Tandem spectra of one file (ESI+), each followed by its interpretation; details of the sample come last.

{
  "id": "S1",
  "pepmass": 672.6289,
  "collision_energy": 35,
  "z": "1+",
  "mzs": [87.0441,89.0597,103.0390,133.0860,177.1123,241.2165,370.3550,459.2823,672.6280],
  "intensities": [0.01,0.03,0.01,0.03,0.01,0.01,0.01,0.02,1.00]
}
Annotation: [M+Na]+ of Cer 42:1;O2, C42H83NO3. This ion alone may not settle the call. RT = 629 s.
Annotated peaks: m/z 87.0441 C4H7O2+; m/z 103.0390 C4H7O3+; m/z 241.2165 C15H29O2+; m/z 672.6280 C42H83NNaO3+ precursor

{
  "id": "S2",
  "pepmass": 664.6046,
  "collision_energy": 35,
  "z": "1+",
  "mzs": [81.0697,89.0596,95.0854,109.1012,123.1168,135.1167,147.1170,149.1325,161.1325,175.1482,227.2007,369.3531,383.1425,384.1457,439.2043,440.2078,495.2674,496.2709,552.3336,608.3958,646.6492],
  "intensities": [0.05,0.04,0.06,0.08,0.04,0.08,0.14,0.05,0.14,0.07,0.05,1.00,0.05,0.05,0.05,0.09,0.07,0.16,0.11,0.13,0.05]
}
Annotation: Tentative: CE 18:3 (C45H74O2, [M+NH4]+). Double-bond position and branching are not determined. RT = 633 s.
Annotated peaks: m/z 81.0697 C6H9+; m/z 95.0854 C7H11+; m/z 109.1012 C8H13+; m/z 123.1168 C9H15+; m/z 135.1167 C10H15+; m/z 147.1170 C11H15+; m/z 149.1325 C11H17+; m/z 161.1325 C12H17+; m/z 175.1482 C13H19+; m/z 369.3531 C27H45+

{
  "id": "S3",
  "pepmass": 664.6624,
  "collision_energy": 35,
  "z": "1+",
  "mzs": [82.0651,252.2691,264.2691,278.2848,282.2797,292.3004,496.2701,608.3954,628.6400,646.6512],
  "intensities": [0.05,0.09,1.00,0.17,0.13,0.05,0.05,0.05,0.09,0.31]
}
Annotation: Head-group and chain ions give ceramide: Cer 18:1;O2/25:0, C43H85NO3, [M+H]+. Double-bond positions are not determined. RT = 644 s.
Annotated peaks: m/z 82.0651 C5H8N+; m/z 252.2691 C17H34N+; m/z 264.2691 C18H34N+; m/z 278.2848 C19H36N+; m/z 282.2797 C18H36NO+; m/z 292.3004 C20H38N+; m/z 628.6400 C43H82NO+ loss of 2 H2O; m/z 646.6512 C43H84NO2+ loss of H2O

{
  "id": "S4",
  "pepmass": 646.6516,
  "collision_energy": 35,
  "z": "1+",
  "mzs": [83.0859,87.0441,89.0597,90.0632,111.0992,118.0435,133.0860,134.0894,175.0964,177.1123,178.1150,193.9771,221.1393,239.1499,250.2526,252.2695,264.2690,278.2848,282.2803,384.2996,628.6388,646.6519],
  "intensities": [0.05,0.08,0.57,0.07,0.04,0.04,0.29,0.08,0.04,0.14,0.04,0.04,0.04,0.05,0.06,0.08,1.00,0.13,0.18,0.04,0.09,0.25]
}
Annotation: Ion C43H84NO2+, likely [M+H-H2O]+ of C43H85NO3; structure open. RT = 645 s.
Annotated peaks: m/z 83.0859 C6H11+; m/z 87.0441 C4H7O2+; m/z 250.2526 C17H32N+; m/z 252.2695 C17H34N+; m/z 264.2690 C18H34N+; m/z 278.2848 C19H36N+; m/z 282.2803 C18H36NO+; m/z 628.6388 C43H82NO+ loss of H2O; m/z 646.6519 C43H84NO2+ precursor

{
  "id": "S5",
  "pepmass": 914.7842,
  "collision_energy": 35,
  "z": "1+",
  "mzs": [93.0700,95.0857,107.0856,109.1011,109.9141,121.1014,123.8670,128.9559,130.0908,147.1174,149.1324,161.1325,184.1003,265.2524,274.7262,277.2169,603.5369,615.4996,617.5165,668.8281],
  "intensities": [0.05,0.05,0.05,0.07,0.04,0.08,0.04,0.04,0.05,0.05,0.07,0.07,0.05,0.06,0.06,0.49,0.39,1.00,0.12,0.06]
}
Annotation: Composition C57H104NO7+; not identified further. Class: Glycerolipids. RT = 647 s.
Annotated peaks: m/z 93.0700 C7H9+; m/z 95.0857 C7H11+; m/z 107.0856 C8H11+; m/z 109.1011 C8H13+; m/z 121.1014 C9H13+; m/z 147.1174 C11H15+; m/z 149.1324 C11H17+; m/z 161.1325 C12H17+; m/z 265.2524 C18H33O+; m/z 277.2169 C18H29O2+; m/z 603.5369 C39H71O4+; m/z 615.4996 C39H67O5+; m/z 617.5165 C39H69O5+

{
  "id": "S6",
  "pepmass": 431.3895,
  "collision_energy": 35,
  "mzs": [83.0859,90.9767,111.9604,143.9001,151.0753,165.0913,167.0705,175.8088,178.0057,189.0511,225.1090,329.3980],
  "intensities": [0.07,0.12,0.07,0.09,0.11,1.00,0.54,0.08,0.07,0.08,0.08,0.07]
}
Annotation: Unknown. RT = 649 s

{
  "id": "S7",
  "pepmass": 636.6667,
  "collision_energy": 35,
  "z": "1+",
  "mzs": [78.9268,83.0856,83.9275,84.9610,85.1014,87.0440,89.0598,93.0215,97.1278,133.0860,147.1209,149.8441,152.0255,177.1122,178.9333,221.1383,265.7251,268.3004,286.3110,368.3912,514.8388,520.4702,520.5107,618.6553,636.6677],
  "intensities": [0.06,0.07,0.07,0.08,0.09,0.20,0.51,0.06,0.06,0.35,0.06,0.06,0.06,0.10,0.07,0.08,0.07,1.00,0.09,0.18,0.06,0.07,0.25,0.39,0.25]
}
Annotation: Composition C42H86NO2+; not identified further. RT = 656 s.
Candidates for C42H85NO2 [M+H]+, with the chance of each: N-[(2S,3R)-3-hydroxyoctadecan-2-yl]tetracosanamide, CCCCCCCCCCCCCCCCCCCCCCCC(=O)NC(C)C(O)CCCCCCCCCCCCCCC, p=0.30; N-(1-hydroxyoctadecan-2-yl)tetracosanamide, CCCCCCCCCCCCCCCCCCCCCCCC(=O)NC(CO)CCCCCCCCCCCCCCCC, p=0.05; other, p=0.65
Annotated peaks: m/z 83.0856 C6H11+; m/z 85.1014 C6H13+; m/z 87.0440 C4H7O2+; m/z 268.3004 C18H38N+; m/z 286.3110 C18H40NO+; m/z 618.6553 C42H84NO+ loss of H2O; m/z 636.6677 C42H86NO2+ precursor

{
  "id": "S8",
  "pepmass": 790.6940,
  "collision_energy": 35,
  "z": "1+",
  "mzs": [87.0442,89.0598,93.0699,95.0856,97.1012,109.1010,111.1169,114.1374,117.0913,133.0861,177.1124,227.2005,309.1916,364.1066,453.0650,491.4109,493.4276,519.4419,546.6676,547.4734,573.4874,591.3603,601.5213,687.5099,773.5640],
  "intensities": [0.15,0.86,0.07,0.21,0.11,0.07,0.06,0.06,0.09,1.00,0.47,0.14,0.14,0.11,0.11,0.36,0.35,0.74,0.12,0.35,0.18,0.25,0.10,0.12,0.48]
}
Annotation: Best ion formula, uncertain: C49H92NO6+. RT = 663 s.
Annotated peaks: m/z 87.0442 C4H7O2+; m/z 93.0699 C7H9+; m/z 95.0856 C7H11+; m/z 97.1012 C7H13+; m/z 109.1010 C8H13+; m/z 111.1169 C8H15+; m/z 117.0913 C6H13O2+; m/z 227.2005 C14H27O2+; m/z 491.4109 C31H55O4+; m/z 519.4419 C33H59O4+; m/z 547.4734 C35H63O4+; m/z 573.4874 C37H65O4+; m/z 601.5213 C39H69O4+ loss of C10H23NO2

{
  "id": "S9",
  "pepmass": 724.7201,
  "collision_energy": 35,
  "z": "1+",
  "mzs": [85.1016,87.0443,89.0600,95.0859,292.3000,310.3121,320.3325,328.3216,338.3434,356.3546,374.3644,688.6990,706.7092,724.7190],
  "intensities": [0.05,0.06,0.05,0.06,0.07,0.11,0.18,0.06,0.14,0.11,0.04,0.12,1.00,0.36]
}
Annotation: Ion C46H94NO4+, likely [M+H]+ of C46H93NO4; structure open. RT = 671 s.
Annotated peaks: m/z 85.1016 C6H13+; m/z 87.0443 C4H7O2+; m/z 95.0859 C7H11+; m/z 292.3000 C20H38N+; m/z 320.3325 C22H42N+; m/z 328.3216 C20H42NO2+; m/z 374.3644 C22H48NO3+; m/z 688.6990 C46H90NO2+ loss of 2 H2O; m/z 706.7092 C46H92NO3+ loss of H2O; m/z 724.7190 C46H94NO4+ precursor

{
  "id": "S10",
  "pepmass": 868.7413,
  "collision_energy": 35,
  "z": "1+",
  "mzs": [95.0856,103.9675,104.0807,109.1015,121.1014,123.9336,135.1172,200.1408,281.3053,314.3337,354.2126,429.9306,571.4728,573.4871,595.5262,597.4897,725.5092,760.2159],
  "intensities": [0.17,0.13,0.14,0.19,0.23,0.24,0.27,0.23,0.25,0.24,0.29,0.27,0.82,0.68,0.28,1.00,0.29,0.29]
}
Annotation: Lipid: TG 52:6 (C55H94O6, [M+NH4]+). RT = 674 s.
Annotated peaks: m/z 95.0856 C7H11+; m/z 109.1015 C8H13+; m/z 121.1014 C9H13+; m/z 135.1172 C10H15+; m/z 571.4728 C37H63O4+; m/z 573.4871 C37H65O4+; m/z 597.4897 C39H65O4+

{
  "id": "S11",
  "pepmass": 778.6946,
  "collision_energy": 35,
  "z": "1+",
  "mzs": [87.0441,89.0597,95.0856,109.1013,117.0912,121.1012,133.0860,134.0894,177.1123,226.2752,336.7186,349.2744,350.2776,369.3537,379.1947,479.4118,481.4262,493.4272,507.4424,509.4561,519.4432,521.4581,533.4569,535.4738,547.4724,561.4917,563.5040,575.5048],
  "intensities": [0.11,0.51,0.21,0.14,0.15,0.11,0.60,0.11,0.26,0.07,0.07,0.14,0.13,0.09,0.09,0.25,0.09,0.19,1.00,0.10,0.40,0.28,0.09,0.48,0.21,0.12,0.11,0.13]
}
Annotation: Ion C48H92NO6+, likely [M+NH4]+ of C48H88O6; structure open. Class: Glycerolipids. RT = 675 s.
Annotated peaks: m/z 87.0441 C4H7O2+; m/z 95.0856 C7H11+; m/z 109.1013 C8H13+; m/z 117.0912 C6H13O2+; m/z 121.1012 C9H13+; m/z 349.2744 C22H37O3+; m/z 479.4118 C30H55O4+; m/z 481.4262 C30H57O4+; m/z 493.4272 C31H57O4+; m/z 507.4424 C32H59O4+; m/z 509.4561 C32H61O4+; m/z 519.4432 C33H59O4+; m/z 521.4581 C33H61O4+; m/z 533.4569 C34H61O4+; m/z 535.4738 C34H63O4+; m/z 547.4724 C35H63O4+; m/z 563.5040 C36H67O4+; m/z 575.5048 C37H67O4+

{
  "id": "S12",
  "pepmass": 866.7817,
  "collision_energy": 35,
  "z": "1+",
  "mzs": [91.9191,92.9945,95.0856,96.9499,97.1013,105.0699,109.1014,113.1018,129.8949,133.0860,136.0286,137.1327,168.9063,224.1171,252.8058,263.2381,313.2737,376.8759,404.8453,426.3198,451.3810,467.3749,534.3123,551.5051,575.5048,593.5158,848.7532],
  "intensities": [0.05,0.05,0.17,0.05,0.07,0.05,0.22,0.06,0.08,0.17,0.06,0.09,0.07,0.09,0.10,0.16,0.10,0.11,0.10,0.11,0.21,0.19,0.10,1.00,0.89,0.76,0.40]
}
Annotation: Composition C53H104NO7+; not identified further. Class: Glycerolipids. RT = 688 s.
Annotated peaks: m/z 95.0856 C7H11+; m/z 97.1013 C7H13+; m/z 105.0699 C8H9+; m/z 109.1014 C8H13+; m/z 137.1327 C10H17+; m/z 263.2381 C18H31O+; m/z 313.2737 C19H37O3+; m/z 451.3810 C31H49NO+•; m/z 467.3749 C28H51O5+; m/z 551.5051 C35H67O4+; m/z 593.5158 C37H69O5+

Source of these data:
Sample origin: Homo sapiens
Acquired on: Obitrap ID-X Tribrid
Study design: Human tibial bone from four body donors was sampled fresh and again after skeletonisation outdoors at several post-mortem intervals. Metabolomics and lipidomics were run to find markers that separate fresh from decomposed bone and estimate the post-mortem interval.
Decomposition stage: Skeletonised
Method: reversed-phase C18, positive ESI, lipidomics
Clinical group: deceased body donor
Time: 219 days post-mortem
Material: tibial bone
Data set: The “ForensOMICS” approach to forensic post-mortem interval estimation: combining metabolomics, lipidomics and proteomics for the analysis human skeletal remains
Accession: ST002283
